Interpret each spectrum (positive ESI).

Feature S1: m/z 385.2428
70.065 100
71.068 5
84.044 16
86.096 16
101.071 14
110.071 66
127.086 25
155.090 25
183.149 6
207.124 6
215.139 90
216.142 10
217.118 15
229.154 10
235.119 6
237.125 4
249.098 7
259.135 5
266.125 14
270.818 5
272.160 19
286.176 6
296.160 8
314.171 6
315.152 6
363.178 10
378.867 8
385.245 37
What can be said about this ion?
Ion C18H33N4O5+, likely [M+H]+ of C18H32N4O5; structure open. Class: Polypeptides. RT = 62 s.
Peak assignments: 385.245 C18H33N4O5+ precursor; 314.171 C14H24N3O5+ loss of C4H9N; 296.160 C14H22N3O4+ loss of C4H11NO; 286.176 C13H24N3O4+ loss of C5H9NO; 272.160 C12H22N3O4+; 229.154 C11H21N2O3+; 217.118 C9H17N2O4+; 215.139 C10H19N2O3+; 183.149 C10H19N2O+; 127.086 C6H11N2O+; 110.071 C5H8N3+; 101.071 C4H9N2O+; 86.096 C5H12N+; 84.044 C4H6NO+; 70.065 C4H8N+

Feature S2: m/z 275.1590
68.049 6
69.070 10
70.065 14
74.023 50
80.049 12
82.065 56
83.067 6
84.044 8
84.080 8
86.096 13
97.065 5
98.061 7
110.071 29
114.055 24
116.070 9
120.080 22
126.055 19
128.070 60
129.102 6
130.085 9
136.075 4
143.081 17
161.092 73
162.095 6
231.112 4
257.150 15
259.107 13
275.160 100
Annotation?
Composition C12H23N2O5+; not identified further. Class: Carboxylic acids and derivatives. RT = 62 s.
Peak assignments: 275.160 C12H23N2O5+ precursor; 257.150 C12H21N2O4+ loss of H2O; 161.092 C6H13N2O3+; 143.081 C6H11N2O2+; 136.075 C8H10NO+; 129.102 C6H13N2O+; 128.070 C6H10NO2+; 126.055 C6H8NO2+; 120.080 C8H10N+; 116.070 C5H10NO2+; 114.055 C5H8NO2+; 98.061 C5H8NO+; 97.065 C6H9O+; 86.096 C5H12N+; 84.080 C5H10N+; 84.044 C4H6NO+; 82.065 C5H8N+; 80.049 C5H6N+; 74.023 C2H4NO2+; 70.065 C4H8N+; 69.070 C5H9+; 68.049 C4H6N+

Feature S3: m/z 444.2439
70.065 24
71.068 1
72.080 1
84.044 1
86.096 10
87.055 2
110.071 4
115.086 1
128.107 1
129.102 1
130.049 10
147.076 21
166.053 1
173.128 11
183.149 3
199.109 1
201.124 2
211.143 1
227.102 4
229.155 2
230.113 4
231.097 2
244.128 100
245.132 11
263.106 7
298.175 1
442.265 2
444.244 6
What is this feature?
Ion C19H34N5O7+, likely [M+H]+ of C19H33N5O7; structure open. RT = 64 s.
Peak assignments: 444.244 C19H34N5O7+ precursor; 244.128 C10H18N3O4+; 227.102 C10H15N2O4+; 173.128 C8H17N2O2+; 147.076 C5H11N2O3+; 130.049 C5H8NO3+; 110.071 C5H8N3+; 86.096 C5H12N+; 70.065 C4H8N+
Possible structures for C19H33N5O7 [M+H]+ (probability): CCC(C)C(NC(=O)C(N)CO)C(=O)N1CCCC1C(=O)NC(CCC(N)=O)C(=O)O (in silico) (0.13); CC(C)CC(NC(=O)C(N)CO)C(=O)N1CCCC1C(=O)NC(CCC(N)=O)C(=O)O (in silico) (0.06); other (0.81)

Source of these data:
Sample origin: Burkholderia cenocepacia
Instrument: impact II
Preparation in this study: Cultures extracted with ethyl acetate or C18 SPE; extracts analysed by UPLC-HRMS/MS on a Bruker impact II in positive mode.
Medium: M9 minimal medium
Extract: C18 SPE
Strain: J2315
Method: positive mode, impact II
Title: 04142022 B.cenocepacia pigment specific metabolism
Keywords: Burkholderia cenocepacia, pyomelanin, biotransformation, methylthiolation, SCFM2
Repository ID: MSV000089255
